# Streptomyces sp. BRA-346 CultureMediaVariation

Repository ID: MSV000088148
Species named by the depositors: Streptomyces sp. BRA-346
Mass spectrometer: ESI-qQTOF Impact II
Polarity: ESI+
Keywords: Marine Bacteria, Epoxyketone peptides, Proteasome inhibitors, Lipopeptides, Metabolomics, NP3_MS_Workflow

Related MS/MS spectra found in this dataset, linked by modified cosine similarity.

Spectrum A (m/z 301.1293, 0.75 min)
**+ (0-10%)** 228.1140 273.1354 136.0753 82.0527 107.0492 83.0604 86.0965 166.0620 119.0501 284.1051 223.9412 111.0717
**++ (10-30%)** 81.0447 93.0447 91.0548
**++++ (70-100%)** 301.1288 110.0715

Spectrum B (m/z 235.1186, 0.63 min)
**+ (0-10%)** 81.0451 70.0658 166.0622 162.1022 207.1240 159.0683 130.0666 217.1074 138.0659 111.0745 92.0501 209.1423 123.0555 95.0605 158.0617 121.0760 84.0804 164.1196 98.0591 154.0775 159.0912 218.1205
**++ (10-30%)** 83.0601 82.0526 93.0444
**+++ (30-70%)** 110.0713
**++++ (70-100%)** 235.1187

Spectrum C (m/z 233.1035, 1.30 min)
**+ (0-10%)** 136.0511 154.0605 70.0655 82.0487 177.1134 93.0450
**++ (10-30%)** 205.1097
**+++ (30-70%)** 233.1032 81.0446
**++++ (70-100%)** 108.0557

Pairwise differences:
A = B +C4H2O (66.0107)
B = C +H2 (2.0151)

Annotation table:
B: [M+H]+ of Cyclo(his-pro) (C11H14N4O2); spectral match. O=C1NC(Cc2cnc[nH]2)C(=O)N2CCCC12
A: C15H17N4O3+; most likely C15H16N4O3 as [M+H]+. No structure assigned.
C: Level 3: related to the [M+H]+ ion of Cyclo(his-pro), O=C1NC(Cc2cnc[nH]2)C(=O)N2CCCC12, with -H2 (-2.0157 Da). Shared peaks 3, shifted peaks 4. Ion C11H13N4O2+, neutral C11H12N4O2. Treat the relationship as a lead only.
